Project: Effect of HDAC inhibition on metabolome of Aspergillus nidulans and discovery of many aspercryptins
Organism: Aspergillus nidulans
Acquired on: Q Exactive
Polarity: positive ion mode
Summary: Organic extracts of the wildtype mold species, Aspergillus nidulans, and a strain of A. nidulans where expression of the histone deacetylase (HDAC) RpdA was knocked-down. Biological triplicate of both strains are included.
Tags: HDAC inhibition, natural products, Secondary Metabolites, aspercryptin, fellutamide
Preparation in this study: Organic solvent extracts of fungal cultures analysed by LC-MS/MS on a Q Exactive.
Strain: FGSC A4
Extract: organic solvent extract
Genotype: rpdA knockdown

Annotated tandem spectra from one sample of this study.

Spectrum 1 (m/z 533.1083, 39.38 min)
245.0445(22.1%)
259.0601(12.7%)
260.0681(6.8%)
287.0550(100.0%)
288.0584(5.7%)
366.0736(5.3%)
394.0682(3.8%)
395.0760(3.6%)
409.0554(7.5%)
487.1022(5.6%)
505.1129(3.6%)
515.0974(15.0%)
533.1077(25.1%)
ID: Likely formula C28H20O11 ([M+H]+, ion C28H21O11+). (p = 0.98).
Fragment ions: m/z 245.0445 C13H9O5+ | m/z 259.0601 C14H11O5+ | m/z 287.0550 C15H11O6+ | m/z 409.0554 C21H13O9+ | m/z 487.1022 C27H19O9+ | m/z 515.0974 C28H19O10+ | m/z 533.1077 C28H21O11+ precursor
Structure candidates for C28H20O11 [M+H]+, most likely first: 0.17 CC1CC(=O)c2c(cc3c(-c4c(O)cc(O)c5c(O)c6c(=O)cc(CO)oc6cc45)c(O)cc(O)c3c2O)O1 | 0.83 other

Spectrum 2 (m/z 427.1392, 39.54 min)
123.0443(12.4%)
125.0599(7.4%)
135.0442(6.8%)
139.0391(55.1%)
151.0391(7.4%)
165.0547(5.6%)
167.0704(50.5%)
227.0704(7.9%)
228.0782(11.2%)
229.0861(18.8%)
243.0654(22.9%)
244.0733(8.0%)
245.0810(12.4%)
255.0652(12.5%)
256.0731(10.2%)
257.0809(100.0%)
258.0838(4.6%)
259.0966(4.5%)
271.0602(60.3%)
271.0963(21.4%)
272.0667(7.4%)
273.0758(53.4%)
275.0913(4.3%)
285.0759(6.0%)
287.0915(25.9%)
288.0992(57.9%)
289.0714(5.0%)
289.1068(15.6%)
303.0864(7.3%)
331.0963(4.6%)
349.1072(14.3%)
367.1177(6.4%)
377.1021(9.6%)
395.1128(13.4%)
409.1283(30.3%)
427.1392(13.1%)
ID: Composition C23H23O8+; not identified further. (p = 0.99).
Fragment ions: m/z 123.0443 C7H7O2+ | m/z 125.0599 C7H9O2+ | m/z 135.0442 C8H7O2+ | m/z 139.0391 C7H7O3+ | m/z 151.0391 C8H7O3+ | m/z 165.0547 C9H9O3+ | m/z 167.0704 C9H11O3+ | m/z 227.0704 C14H11O3+ | m/z 228.0782 C14H12O3+• | m/z 229.0861 C14H13O3+ | m/z 243.0654 C14H11O4+ | m/z 245.0810 C14H13O4+ | m/z 255.0652 C15H11O4+ | m/z 256.0731 C15H12O4+• | m/z 257.0809 C15H13O4+ | m/z 259.0966 C15H15O4+ | m/z 271.0602 C15H11O5+ | m/z 271.0963 C16H15O4+ | m/z 273.0758 C15H13O5+ | m/z 275.0913 C15H15O5+ | m/z 285.0759 C16H13O5+ | m/z 287.0915 C16H15O5+ | m/z 288.0992 C16H16O5+• | m/z 289.0714 C15H13O6+ | m/z 289.1068 C16H17O5+ | m/z 303.0864 C16H15O6+ | m/z 331.0963 C21H15O4+ | m/z 349.1072 C21H17O5+ | m/z 367.1177 C21H19O6+ | m/z 377.1021 C22H17O6+ | m/z 395.1128 C22H19O7+ | m/z 409.1283 C23H21O7+ | m/z 427.1392 C23H23O8+ precursor

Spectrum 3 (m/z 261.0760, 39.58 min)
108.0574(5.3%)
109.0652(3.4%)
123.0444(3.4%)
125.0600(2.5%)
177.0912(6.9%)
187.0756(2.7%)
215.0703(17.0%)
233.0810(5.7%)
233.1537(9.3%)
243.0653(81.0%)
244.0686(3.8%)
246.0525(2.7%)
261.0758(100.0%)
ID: Likely formula C14H12O5 ([M+H]+, ion C14H13O5+). Likely class: Benzodioxins. (p = 0.93).
Fragment ions: m/z 109.0652 C7H9O+ | m/z 123.0444 C7H7O2+ | m/z 177.0912 C11H13O2+ | m/z 215.0703 C13H11O3+ | m/z 233.0810 C13H13O4+ | m/z 243.0653 C14H11O4+ | m/z 261.0758 C14H13O5+ precursor
Structure candidates for C14H12O5 [M+H]+, most likely first: 0.09 Gibellulin B, Cc1cc(O)c2c(c1)Oc1c(O)c(O)cc(C)c1O2 | 0.06 Gibellulin A, Cc1cc(O)c2c(c1)Oc1c(C)cc(O)c(O)c1O2 | 0.05 4,8-dimethyldibenzo-p-dioxin-1,2,7-triol, Cc1cc2c(cc1O)Oc1c(C)cc(O)c(O)c1O2 | 0.05 2,6,7-trihydroxy-9-methyl-2,9-dihydroxanthen-3-one, CC1C2=CC(O)C(=O)C=C2Oc2cc(O)c(O)cc21 | 0.04 CC1=C(c2c(O)cc(C)cc2O)C(O)=CC(=O)C1=O | 0.71 other

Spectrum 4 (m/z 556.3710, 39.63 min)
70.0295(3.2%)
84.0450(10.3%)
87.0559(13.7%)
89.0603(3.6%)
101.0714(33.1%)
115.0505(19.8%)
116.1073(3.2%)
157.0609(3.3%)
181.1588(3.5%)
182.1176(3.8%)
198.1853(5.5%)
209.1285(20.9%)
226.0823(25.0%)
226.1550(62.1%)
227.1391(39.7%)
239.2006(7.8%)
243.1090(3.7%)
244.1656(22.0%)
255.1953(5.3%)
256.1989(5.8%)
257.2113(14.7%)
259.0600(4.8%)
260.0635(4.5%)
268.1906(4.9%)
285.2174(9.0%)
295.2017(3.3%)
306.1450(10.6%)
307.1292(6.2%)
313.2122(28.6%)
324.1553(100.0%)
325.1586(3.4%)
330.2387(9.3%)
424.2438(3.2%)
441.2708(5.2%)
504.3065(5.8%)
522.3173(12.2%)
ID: Likely formula C27H49N5O7 ([M+H]+, ion C27H50N5O7+). Likely class: Carboxylic acids and derivatives. (p = 0.93).
Fragment ions: m/z 84.0450 C4H6NO+ | m/z 87.0559 C3H7N2O+ | m/z 101.0714 C4H9N2O+ | m/z 115.0505 C4H7N2O2+ | m/z 198.1853 C12H24NO+ | m/z 209.1285 C11H17N2O2+ | m/z 226.0823 C9H12N3O4+ | m/z 226.1550 C11H20N3O2+ | m/z 227.1391 C11H19N2O3+ | m/z 239.2006 C15H27O2+ | m/z 244.1656 C11H22N3O3+ | m/z 255.1953 C15H27O3+ | m/z 257.2113 C15H29O3+ | m/z 259.0600 C14H11O5+ | m/z 260.0635 C7H10N5O6+ | m/z 268.1906 C15H26NO3+ | m/z 285.2174 C15H29N2O3+ | m/z 313.2122 C16H29N2O4+ | m/z 324.1553 C15H22N3O5+ | m/z 330.2387 C16H32N3O4+ | m/z 441.2708 C21H37N4O6+
Structure candidates for C27H49N5O7 [M+H]+, most likely first: 0.46 CCCCCCCCCC(O)CC(=O)NC(CC(N)=O)C(=O)NC(CCC(N)=O)C(=O)NC(C=O)CC(C)C | 0.07 CC(C)CC(C=O)NC(=O)C(CCC(N)=O)NC(=O)C(CC(N)=O)NC(=O)CCCCCCCCCCCO | 0.05 CCCCCCCCCCC(O)C(=O)NC(CC(N)=O)C(=O)NC(CCC(N)=O)C(=O)NC(C=O)CC(C)C | 0.42 other

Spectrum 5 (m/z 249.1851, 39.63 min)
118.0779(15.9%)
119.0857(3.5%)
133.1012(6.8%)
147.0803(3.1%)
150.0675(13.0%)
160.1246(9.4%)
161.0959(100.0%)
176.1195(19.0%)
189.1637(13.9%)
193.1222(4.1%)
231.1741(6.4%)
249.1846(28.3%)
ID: Composition C16H25O2+; not identified further. (p = 1.00).
Fragment ions: m/z 118.0779 C9H10+• | m/z 133.1012 C10H13+ | m/z 150.0675 C9H10O2+• | m/z 161.0959 C11H13O+ | m/z 176.1195 C12H16O+• | m/z 189.1637 C14H21+ | m/z 193.1222 C12H17O2+ | m/z 231.1741 C16H23O+ | m/z 249.1846 C16H25O2+ precursor

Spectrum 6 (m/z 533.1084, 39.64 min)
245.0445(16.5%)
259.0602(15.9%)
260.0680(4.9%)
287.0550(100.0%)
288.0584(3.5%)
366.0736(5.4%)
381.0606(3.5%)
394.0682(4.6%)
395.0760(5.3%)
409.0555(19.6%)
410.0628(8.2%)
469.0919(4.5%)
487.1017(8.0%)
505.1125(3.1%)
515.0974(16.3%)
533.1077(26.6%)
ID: Composition C28H21O11+; not identified further. (p = 0.99).
Fragment ions: m/z 245.0445 C13H9O5+ | m/z 259.0602 C14H11O5+ | m/z 287.0550 C15H11O6+ | m/z 395.0760 C21H15O8+ | m/z 409.0555 C21H13O9+ | m/z 469.0919 C27H17O8+ | m/z 487.1017 C27H19O9+ | m/z 515.0974 C28H19O10+ | m/z 533.1077 C28H21O11+ precursor

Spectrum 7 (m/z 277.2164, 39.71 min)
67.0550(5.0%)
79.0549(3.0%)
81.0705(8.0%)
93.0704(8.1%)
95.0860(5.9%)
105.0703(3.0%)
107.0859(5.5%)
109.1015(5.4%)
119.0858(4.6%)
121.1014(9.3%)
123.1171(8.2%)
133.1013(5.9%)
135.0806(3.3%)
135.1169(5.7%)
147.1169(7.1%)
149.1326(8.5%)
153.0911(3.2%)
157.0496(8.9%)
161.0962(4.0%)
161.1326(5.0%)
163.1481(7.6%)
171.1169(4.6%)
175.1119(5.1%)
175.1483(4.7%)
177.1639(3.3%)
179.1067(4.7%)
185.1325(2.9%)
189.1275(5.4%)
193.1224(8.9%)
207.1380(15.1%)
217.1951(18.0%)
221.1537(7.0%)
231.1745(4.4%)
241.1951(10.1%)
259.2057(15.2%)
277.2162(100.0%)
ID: Composition C18H29O2+; not identified further. (p = 1.00).
Fragment ions: m/z 67.0550 C5H7+ | m/z 79.0549 C6H7+ | m/z 81.0705 C6H9+ | m/z 93.0704 C7H9+ | m/z 95.0860 C7H11+ | m/z 105.0703 C8H9+ | m/z 107.0859 C8H11+ | m/z 109.1015 C8H13+ | m/z 119.0858 C9H11+ | m/z 121.1014 C9H13+ | m/z 123.1171 C9H15+ | m/z 133.1013 C10H13+ | m/z 135.0806 C9H11O+ | m/z 135.1169 C10H15+ | m/z 147.1169 C11H15+ | m/z 149.1326 C11H17+ | m/z 153.0911 C9H13O2+ | m/z 161.0962 C11H13O+ | m/z 161.1326 C12H17+ | m/z 163.1481 C12H19+ | m/z 175.1119 C12H15O+ | m/z 175.1483 C13H19+ | m/z 177.1639 C13H21+ | m/z 179.1067 C11H15O2+ | m/z 189.1275 C13H17O+ | m/z 193.1224 C12H17O2+ | m/z 207.1380 C13H19O2+ | m/z 217.1951 C16H25+ | m/z 221.1537 C14H21O2+ | m/z 231.1745 C16H23O+ | m/z 241.1951 C18H25+ | m/z 259.2057 C18H27O+ | m/z 277.2162 C18H29O2+ precursor

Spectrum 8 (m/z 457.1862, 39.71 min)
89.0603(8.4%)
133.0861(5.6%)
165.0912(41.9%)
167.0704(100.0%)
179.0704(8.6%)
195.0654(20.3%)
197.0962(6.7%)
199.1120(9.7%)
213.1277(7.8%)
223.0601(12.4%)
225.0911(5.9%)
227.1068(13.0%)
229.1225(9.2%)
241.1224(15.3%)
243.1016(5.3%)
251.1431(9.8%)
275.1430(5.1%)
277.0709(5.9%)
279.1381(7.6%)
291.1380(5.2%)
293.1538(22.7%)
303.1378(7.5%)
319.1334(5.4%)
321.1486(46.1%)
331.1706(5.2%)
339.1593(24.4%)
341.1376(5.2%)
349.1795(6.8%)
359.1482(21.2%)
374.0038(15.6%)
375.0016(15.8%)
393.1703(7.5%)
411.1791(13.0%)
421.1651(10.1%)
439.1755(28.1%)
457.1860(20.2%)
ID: Composition C25H29O8+; not identified further. (p = 1.00).
Fragment ions: m/z 89.0603 C4H9O2+ | m/z 133.0861 C6H13O3+ | m/z 165.0912 C10H13O2+ | m/z 167.0704 C9H11O3+ | m/z 179.0704 C10H11O3+ | m/z 195.0654 C10H11O4+ | m/z 197.0962 C14H13O+ | m/z 199.1120 C14H15O+ | m/z 213.1277 C15H17O+ | m/z 223.0601 C11H11O5+ | m/z 225.0911 C15H13O2+ | m/z 227.1068 C15H15O2+ | m/z 229.1225 C15H17O2+ | m/z 241.1224 C16H17O2+ | m/z 243.1016 C15H15O3+ | m/z 251.1431 C18H19O+ | m/z 275.1430 C20H19O+ | m/z 277.0709 C14H13O6+ | m/z 279.1381 C19H19O2+ | m/z 291.1380 C20H19O2+ | m/z 293.1538 C20H21O2+ | m/z 303.1378 C21H19O2+ | m/z 319.1334 C21H19O3+ | m/z 321.1486 C21H21O3+ | m/z 331.1706 C23H23O2+ | m/z 339.1593 C21H23O4+ | m/z 349.1795 C23H25O3+ | m/z 393.1703 C24H25O5+ | m/z 421.1651 C25H25O6+ | m/z 439.1755 C25H27O7+ | m/z 457.1860 C25H29O8+ precursor

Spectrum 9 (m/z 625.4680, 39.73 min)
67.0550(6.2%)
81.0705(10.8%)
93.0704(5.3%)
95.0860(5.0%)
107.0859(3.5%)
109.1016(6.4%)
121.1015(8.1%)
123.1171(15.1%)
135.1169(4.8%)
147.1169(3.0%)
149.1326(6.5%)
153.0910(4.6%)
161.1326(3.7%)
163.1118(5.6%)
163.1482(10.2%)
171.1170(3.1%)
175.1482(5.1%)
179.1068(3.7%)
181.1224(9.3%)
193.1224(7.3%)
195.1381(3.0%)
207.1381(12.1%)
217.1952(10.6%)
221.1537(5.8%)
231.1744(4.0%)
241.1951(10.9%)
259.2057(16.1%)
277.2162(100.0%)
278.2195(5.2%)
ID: Composition C36H65O8+; not identified further. (p = 0.99).
Fragment ions: m/z 67.0550 C5H7+ | m/z 81.0705 C6H9+ | m/z 93.0704 C7H9+ | m/z 95.0860 C7H11+ | m/z 109.1016 C8H13+ | m/z 121.1015 C9H13+ | m/z 123.1171 C9H15+ | m/z 135.1169 C10H15+ | m/z 149.1326 C11H17+ | m/z 153.0910 C9H13O2+ | m/z 163.1118 C11H15O+ | m/z 163.1482 C12H19+ | m/z 175.1482 C13H19+ | m/z 181.1224 C11H17O2+ | m/z 193.1224 C12H17O2+ | m/z 207.1381 C13H19O2+ | m/z 217.1952 C16H25+ | m/z 221.1537 C14H21O2+ | m/z 231.1744 C16H23O+ | m/z 241.1951 C18H25+ | m/z 259.2057 C18H27O+ | m/z 277.2162 C18H29O2+

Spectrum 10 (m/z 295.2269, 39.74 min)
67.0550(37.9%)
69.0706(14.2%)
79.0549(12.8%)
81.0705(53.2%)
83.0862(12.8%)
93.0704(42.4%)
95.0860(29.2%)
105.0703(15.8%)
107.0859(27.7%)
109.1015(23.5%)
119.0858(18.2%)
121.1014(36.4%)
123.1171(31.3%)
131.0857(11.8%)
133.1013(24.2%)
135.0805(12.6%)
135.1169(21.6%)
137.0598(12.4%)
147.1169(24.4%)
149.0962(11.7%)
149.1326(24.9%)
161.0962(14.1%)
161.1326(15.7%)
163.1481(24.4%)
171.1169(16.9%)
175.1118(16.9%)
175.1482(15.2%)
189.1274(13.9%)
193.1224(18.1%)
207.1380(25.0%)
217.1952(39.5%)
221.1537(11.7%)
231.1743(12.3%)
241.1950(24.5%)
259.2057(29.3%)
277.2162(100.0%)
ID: Composition C18H31O3+; not identified further. (p = 1.00).
Fragment ions: m/z 67.0550 C5H7+ | m/z 69.0706 C5H9+ | m/z 79.0549 C6H7+ | m/z 81.0705 C6H9+ | m/z 83.0862 C6H11+ | m/z 93.0704 C7H9+ | m/z 95.0860 C7H11+ | m/z 105.0703 C8H9+ | m/z 107.0859 C8H11+ | m/z 109.1015 C8H13+ | m/z 119.0858 C9H11+ | m/z 121.1014 C9H13+ | m/z 123.1171 C9H15+ | m/z 131.0857 C10H11+ | m/z 133.1013 C10H13+ | m/z 135.0805 C9H11O+ | m/z 135.1169 C10H15+ | m/z 137.0598 C8H9O2+ | m/z 147.1169 C11H15+ | m/z 149.0962 C10H13O+ | m/z 149.1326 C11H17+ | m/z 161.0962 C11H13O+ | m/z 161.1326 C12H17+ | m/z 163.1481 C12H19+ | m/z 175.1482 C13H19+ | m/z 193.1224 C12H17O2+ | m/z 207.1380 C13H19O2+ | m/z 217.1952 C16H25+ | m/z 221.1537 C14H21O2+ | m/z 231.1743 C16H23O+ | m/z 241.1950 C18H25+ | m/z 259.2057 C18H27O+ | m/z 277.2162 C18H29O2+

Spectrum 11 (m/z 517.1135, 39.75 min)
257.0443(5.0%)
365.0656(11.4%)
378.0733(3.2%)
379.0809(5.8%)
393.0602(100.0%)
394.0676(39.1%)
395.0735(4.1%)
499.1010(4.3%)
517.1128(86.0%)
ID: Likely formula C28H20O10 ([M+H]+, ion C28H21O10+). (p = 0.97).
Fragment ions: m/z 257.0443 C14H9O5+ | m/z 365.0656 C20H13O7+ | m/z 379.0809 C21H15O7+ | m/z 393.0602 C21H13O8+ | m/z 517.1128 C28H21O10+ precursor

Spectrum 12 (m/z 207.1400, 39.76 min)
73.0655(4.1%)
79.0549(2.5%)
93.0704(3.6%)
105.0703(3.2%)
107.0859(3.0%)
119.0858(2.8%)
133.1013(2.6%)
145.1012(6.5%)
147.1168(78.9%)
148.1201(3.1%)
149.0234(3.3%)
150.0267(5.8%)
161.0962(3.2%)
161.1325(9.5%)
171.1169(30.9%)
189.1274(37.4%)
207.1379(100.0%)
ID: Composition C13H19O2+; not identified further. (p = 0.92) Co-elutes with 7, which gives this ion as a fragment: possibly formed in the source.
Fragment ions: m/z 73.0655 C4H9O+ | m/z 93.0704 C7H9+ | m/z 105.0703 C8H9+ | m/z 145.1012 C11H13+ | m/z 147.1168 C11H15+ | m/z 161.0962 C11H13O+ | m/z 161.1325 C12H17+ | m/z 171.1169 C13H15+ | m/z 189.1274 C13H17O+ | m/z 207.1379 C13H19O2+ precursor

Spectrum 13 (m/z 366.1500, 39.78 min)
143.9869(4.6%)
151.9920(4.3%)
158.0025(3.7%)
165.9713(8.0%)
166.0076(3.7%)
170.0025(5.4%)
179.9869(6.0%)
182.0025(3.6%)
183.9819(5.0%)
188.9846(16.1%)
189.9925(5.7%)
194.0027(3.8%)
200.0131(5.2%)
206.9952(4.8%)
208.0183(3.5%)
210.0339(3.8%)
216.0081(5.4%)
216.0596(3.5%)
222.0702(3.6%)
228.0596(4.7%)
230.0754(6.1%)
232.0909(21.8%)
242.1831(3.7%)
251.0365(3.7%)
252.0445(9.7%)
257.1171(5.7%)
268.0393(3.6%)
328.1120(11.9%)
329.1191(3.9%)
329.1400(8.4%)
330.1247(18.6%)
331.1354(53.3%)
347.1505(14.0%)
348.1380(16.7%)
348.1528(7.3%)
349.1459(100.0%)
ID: Not annotated.

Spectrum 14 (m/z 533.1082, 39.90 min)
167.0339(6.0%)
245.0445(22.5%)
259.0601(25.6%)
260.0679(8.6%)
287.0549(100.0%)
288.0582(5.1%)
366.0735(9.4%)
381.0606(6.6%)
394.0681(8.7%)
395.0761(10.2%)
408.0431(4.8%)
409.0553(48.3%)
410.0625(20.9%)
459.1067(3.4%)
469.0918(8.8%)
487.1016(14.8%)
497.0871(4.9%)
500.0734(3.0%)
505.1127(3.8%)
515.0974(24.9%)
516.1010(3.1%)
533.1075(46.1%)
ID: Likely formula C28H20O11 ([M+H]+, ion C28H21O11+). (p = 0.99).
Fragment ions: m/z 167.0339 C8H7O4+ | m/z 245.0445 C13H9O5+ | m/z 259.0601 C14H11O5+ | m/z 287.0549 C15H11O6+ | m/z 381.0606 C20H13O8+ | m/z 395.0761 C21H15O8+ | m/z 409.0553 C21H13O9+ | m/z 469.0918 C27H17O8+ | m/z 497.0871 C28H17O9+ | m/z 515.0974 C28H19O10+ | m/z 533.1075 C28H21O11+ precursor
Structure candidates for C28H20O11 [M+H]+, most likely first: 0.17 CC1CC(=O)c2c(cc3c(-c4c(O)cc(O)c5c(O)c6c(=O)cc(CO)oc6cc45)c(O)cc(O)c3c2O)O1 | 0.83 other

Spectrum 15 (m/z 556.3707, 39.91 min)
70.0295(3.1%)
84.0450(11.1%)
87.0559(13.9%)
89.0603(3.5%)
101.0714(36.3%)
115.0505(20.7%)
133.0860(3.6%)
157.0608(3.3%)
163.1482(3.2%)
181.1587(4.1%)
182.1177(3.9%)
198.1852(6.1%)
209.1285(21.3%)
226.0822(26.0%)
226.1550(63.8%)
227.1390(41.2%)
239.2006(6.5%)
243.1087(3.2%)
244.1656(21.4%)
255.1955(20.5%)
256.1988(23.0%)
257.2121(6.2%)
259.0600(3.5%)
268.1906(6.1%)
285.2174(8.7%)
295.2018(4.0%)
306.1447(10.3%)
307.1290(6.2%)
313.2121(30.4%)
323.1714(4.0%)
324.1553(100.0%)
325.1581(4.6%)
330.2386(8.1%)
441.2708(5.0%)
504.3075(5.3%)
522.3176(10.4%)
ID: Likely formula C27H49N5O7 ([M+H]+, ion C27H50N5O7+). Likely class: Carboxylic acids and derivatives. (p = 0.92).
Fragment ions: m/z 84.0450 C4H6NO+ | m/z 87.0559 C3H7N2O+ | m/z 101.0714 C4H9N2O+ | m/z 115.0505 C4H7N2O2+ | m/z 181.1587 C12H21O+ | m/z 198.1852 C12H24NO+ | m/z 209.1285 C11H17N2O2+ | m/z 226.0822 C9H12N3O4+ | m/z 226.1550 C11H20N3O2+ | m/z 227.1390 C11H19N2O3+ | m/z 239.2006 C15H27O2+ | m/z 244.1656 C11H22N3O3+ | m/z 255.1955 C15H27O3+ | m/z 257.2121 C15H29O3+ | m/z 268.1906 C15H26NO3+ | m/z 285.2174 C15H29N2O3+ | m/z 295.2018 C16H27N2O3+ | m/z 323.1714 C15H23N4O4+ | m/z 324.1553 C15H22N3O5+ | m/z 330.2386 C16H32N3O4+ | m/z 441.2708 C21H37N4O6+
Structure candidates for C27H49N5O7 [M+H]+, most likely first: 0.46 CCCCCCCCCC(O)CC(=O)NC(CC(N)=O)C(=O)NC(CCC(N)=O)C(=O)NC(C=O)CC(C)C | 0.07 CC(C)CC(C=O)NC(=O)C(CCC(N)=O)NC(=O)C(CC(N)=O)NC(=O)CCCCCCCCCCCO | 0.05 CCCCCCCCCCC(O)C(=O)NC(CC(N)=O)C(=O)NC(CCC(N)=O)C(=O)NC(C=O)CC(C)C | 0.42 other

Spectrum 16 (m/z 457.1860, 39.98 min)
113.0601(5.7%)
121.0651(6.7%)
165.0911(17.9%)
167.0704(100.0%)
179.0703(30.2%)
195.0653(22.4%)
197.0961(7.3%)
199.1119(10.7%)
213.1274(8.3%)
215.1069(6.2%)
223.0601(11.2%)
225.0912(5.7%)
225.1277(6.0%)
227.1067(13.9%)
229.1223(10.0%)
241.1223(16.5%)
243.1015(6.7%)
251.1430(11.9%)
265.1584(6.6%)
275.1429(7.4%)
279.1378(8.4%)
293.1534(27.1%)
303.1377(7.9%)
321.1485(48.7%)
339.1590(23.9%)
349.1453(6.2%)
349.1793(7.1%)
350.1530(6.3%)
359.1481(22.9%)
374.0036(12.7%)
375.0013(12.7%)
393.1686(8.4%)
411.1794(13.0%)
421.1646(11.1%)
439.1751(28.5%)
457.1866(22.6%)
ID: Composition C25H29O8+; not identified further. (p = 1.00).
Fragment ions: m/z 113.0601 C6H9O2+ | m/z 121.0651 C8H9O+ | m/z 165.0911 C10H13O2+ | m/z 167.0704 C9H11O3+ | m/z 179.0703 C10H11O3+ | m/z 195.0653 C10H11O4+ | m/z 197.0961 C14H13O+ | m/z 199.1119 C14H15O+ | m/z 213.1274 C15H17O+ | m/z 215.1069 C14H15O2+ | m/z 223.0601 C11H11O5+ | m/z 225.0912 C15H13O2+ | m/z 225.1277 C16H17O+ | m/z 227.1067 C15H15O2+ | m/z 229.1223 C15H17O2+ | m/z 241.1223 C16H17O2+ | m/z 243.1015 C15H15O3+ | m/z 251.1430 C18H19O+ | m/z 265.1584 C19H21O+ | m/z 275.1429 C20H19O+ | m/z 279.1378 C19H19O2+ | m/z 293.1534 C20H21O2+ | m/z 303.1377 C21H19O2+ | m/z 321.1485 C21H21O3+ | m/z 339.1590 C21H23O4+ | m/z 349.1453 C22H21O4+ | m/z 349.1793 C23H25O3+ | m/z 421.1646 C25H25O6+ | m/z 439.1751 C25H27O7+ | m/z 457.1866 C25H29O8+ precursor

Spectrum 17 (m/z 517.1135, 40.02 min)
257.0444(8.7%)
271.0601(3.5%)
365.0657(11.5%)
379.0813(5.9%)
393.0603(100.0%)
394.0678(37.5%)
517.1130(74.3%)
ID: Composition C28H21O10+; not identified further. (p = 0.99).
Fragment ions: m/z 257.0444 C14H9O5+ | m/z 365.0657 C20H13O7+ | m/z 379.0813 C21H15O7+ | m/z 393.0603 C21H13O8+ | m/z 394.0678 C21H14O8+• | m/z 517.1130 C28H21O10+ precursor

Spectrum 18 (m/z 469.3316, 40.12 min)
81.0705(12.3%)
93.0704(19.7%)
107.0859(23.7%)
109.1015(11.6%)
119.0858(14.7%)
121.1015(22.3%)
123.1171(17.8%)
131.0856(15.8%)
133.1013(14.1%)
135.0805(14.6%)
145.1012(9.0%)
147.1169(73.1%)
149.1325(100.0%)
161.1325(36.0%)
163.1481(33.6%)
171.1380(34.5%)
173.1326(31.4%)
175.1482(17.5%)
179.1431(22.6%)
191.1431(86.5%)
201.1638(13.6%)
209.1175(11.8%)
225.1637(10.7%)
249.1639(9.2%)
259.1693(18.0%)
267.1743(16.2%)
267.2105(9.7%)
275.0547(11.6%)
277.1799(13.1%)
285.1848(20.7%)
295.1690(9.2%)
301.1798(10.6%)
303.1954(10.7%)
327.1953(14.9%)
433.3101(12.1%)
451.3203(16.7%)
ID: Composition C30H45O4+; not identified further. (p = 1.00).
Fragment ions: m/z 81.0705 C6H9+ | m/z 93.0704 C7H9+ | m/z 107.0859 C8H11+ | m/z 109.1015 C8H13+ | m/z 119.0858 C9H11+ | m/z 121.1015 C9H13+ | m/z 123.1171 C9H15+ | m/z 131.0856 C10H11+ | m/z 133.1013 C10H13+ | m/z 135.0805 C9H11O+ | m/z 145.1012 C11H13+ | m/z 147.1169 C11H15+ | m/z 149.1325 C11H17+ | m/z 161.1325 C12H17+ | m/z 163.1481 C12H19+ | m/z 171.1380 C10H19O2+ | m/z 173.1326 C13H17+ | m/z 175.1482 C13H19+ | m/z 179.1431 C12H19O+ | m/z 191.1431 C13H19O+ | m/z 201.1638 C15H21+ | m/z 209.1175 C12H17O3+ | m/z 225.1637 C17H21+ | m/z 249.1639 C19H21+ | m/z 259.1693 C17H23O2+ | m/z 267.1743 C19H23O+ | m/z 267.2105 C20H27+ | m/z 277.1799 C17H25O3+ | m/z 285.1848 C19H25O2+ | m/z 295.1690 C20H23O2+ | m/z 301.1798 C19H25O3+ | m/z 303.1954 C19H27O3+ | m/z 327.1953 C21H27O3+ | m/z 433.3101 C30H41O2+ | m/z 451.3203 C30H43O3+
